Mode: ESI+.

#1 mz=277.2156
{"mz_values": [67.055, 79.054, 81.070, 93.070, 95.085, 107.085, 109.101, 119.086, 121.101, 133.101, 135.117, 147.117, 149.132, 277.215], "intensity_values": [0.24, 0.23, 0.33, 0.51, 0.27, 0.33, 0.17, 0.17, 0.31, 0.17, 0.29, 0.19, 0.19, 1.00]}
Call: The ion is C18H29O2+. Estimated probability 1.00. Observed at 4.9 min.
Peak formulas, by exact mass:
- m/z 277.215 C18H29O2+ (precursor)
- m/z 149.132 C11H17+
- m/z 147.117 C11H15+
- m/z 135.117 C10H15+
- m/z 119.086 C9H11+
- m/z 109.101 C8H13+
- m/z 107.085 C8H11+
- m/z 95.085 C7H11+
- m/z 93.070 C7H9+
- m/z 81.070 C6H9+
- m/z 79.054 C6H7+
- m/z 67.055 C5H7+

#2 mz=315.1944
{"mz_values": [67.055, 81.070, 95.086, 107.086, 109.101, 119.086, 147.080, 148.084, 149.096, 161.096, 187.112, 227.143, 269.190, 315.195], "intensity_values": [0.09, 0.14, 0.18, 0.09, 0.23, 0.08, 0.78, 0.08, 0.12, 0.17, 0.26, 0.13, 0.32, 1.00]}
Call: The ion is C20H27O3+. Estimated probability 1.00. Observed at 4.8 min.
Peak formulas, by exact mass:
- m/z 315.195 C20H27O3+ (precursor)
- m/z 269.190 C19H25O+
- m/z 227.143 C16H19O+
- m/z 187.112 C13H15O+
- m/z 161.096 C11H13O+
- m/z 149.096 C10H13O+
- m/z 147.080 C10H11O+
- m/z 119.086 C9H11+
- m/z 109.101 C8H13+
- m/z 107.086 C8H11+
- m/z 95.086 C7H11+
- m/z 81.070 C6H9+
- m/z 67.055 C5H7+

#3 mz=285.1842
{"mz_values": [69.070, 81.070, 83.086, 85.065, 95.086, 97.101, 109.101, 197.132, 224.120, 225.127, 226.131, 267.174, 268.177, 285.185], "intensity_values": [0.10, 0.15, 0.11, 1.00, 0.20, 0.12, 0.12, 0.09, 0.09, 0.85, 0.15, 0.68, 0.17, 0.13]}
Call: The ion is C19H25O2+. Possibly formed in the source. Estimated probability 1.00. Observed at 4.8 min.
Peak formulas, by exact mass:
- m/z 285.185 C19H25O2+ (precursor)
- m/z 267.174 C19H23O+
- m/z 225.127 C16H17O+
- m/z 197.132 C15H17+
- m/z 109.101 C8H13+
- m/z 97.101 C7H13+
- m/z 95.086 C7H11+
- m/z 85.065 C5H9O+
- m/z 83.086 C6H11+
- m/z 81.070 C6H9+
- m/z 69.070 C5H9+

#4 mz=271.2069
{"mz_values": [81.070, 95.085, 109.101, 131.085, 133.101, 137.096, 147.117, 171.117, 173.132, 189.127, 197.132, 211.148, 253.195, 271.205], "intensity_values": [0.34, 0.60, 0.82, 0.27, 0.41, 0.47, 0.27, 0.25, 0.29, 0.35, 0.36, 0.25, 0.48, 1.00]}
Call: The ion is C19H27O+. Estimated probability 1.00. Observed at 4.9 min.
Peak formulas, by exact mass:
- m/z 271.205 C19H27O+ (precursor)
- m/z 253.195 C19H25+
- m/z 211.148 C16H19+
- m/z 197.132 C15H17+
- m/z 189.127 C13H17O+
- m/z 173.132 C13H17+
- m/z 171.117 C13H15+
- m/z 147.117 C11H15+
- m/z 137.096 C9H13O+
- m/z 131.085 C10H11+
- m/z 109.101 C8H13+
- m/z 95.085 C7H11+
- m/z 81.070 C6H9+

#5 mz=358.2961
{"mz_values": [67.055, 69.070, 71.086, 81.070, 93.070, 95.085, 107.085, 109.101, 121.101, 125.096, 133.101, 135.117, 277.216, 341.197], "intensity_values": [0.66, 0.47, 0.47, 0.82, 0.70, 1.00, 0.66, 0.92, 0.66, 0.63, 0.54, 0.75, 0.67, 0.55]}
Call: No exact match. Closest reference: 14-hydroxy-14-(hydroxymethyl)-5,9-dimethyltetracyclo[11.2.1.0,.0,]hexadecane-5-carboxylic acid, CC1(C(=O)O)CCCC2(C)C3CCC4CC3(CCC12)CC4(O)CO ([M+NH4]+ 354.2639), shifted by +4.0313 (+H4). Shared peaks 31, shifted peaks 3. So [M+NH4]+ of C20H36O4. Treat the relationship as a lead only. Observed at 4.9 min.
Peak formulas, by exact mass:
- m/z 135.117 C10H15+
- m/z 125.096 C8H13O+
- m/z 109.101 C8H13+
- m/z 107.085 C8H11+
- m/z 95.085 C7H11+
- m/z 93.070 C7H9+
- m/z 81.070 C6H9+
- m/z 71.086 C5H11+
- m/z 69.070 C5H9+
- m/z 67.055 C5H7+

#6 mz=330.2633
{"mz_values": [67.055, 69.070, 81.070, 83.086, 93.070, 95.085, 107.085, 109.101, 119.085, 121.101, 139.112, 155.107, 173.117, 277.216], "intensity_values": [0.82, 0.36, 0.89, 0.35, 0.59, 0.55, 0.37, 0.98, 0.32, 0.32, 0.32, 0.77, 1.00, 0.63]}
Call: C18H36NO4+; most likely C18H32O4 as [M+NH4]+. No structure assigned. Estimated probability 0.99. Observed at 4.9 min.
Peak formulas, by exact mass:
- m/z 277.216 C18H29O2+
- m/z 173.117 C9H17O3+
- m/z 155.107 C9H15O2+
- m/z 139.112 C9H15O+
- m/z 119.085 C9H11+
- m/z 109.101 C8H13+
- m/z 107.085 C8H11+
- m/z 95.085 C7H11+
- m/z 93.070 C7H9+
- m/z 83.086 C6H11+
- m/z 81.070 C6H9+
- m/z 69.070 C5H9+
- m/z 67.055 C5H7+

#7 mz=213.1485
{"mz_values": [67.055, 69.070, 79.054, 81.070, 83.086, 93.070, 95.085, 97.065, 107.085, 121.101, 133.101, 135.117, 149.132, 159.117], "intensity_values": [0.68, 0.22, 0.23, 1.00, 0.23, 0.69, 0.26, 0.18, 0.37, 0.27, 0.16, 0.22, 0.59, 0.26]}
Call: The ion is C12H21O3+. Estimated probability 1.00. Observed at 4.9 min.
Peak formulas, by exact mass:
- m/z 159.117 C12H15+
- m/z 149.132 C11H17+
- m/z 135.117 C10H15+
- m/z 107.085 C8H11+
- m/z 97.065 C6H9O+
- m/z 95.085 C7H11+
- m/z 93.070 C7H9+
- m/z 83.086 C6H11+
- m/z 81.070 C6H9+
- m/z 79.054 C6H7+
- m/z 69.070 C5H9+
- m/z 67.055 C5H7+

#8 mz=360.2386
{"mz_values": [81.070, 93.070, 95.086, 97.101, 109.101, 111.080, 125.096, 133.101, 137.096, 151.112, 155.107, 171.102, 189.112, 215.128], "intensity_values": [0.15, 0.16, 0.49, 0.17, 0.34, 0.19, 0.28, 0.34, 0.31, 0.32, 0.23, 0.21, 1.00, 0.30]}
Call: C18H34NO6+; most likely C18H30O6 as [M+NH4]+. No structure assigned. Estimated probability 0.96. Observed at 4.8 min.
Peak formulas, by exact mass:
- m/z 215.128 C11H19O4+
- m/z 189.112 C9H17O4+
- m/z 171.102 C9H15O3+
- m/z 155.107 C9H15O2+
- m/z 151.112 C10H15O+
- m/z 137.096 C9H13O+
- m/z 125.096 C8H13O+
- m/z 111.080 C7H11O+
- m/z 109.101 C8H13+
- m/z 97.101 C7H13+
- m/z 95.086 C7H11+
- m/z 93.070 C7H9+
- m/z 81.070 C6H9+

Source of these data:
Organism or sample type: Mus musculus
Instrument: Q Exactive
Study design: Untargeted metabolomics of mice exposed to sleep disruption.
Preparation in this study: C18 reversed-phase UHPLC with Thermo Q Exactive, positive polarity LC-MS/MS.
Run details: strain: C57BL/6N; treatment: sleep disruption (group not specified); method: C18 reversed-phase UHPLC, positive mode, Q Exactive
Title: ONR MouseStudy
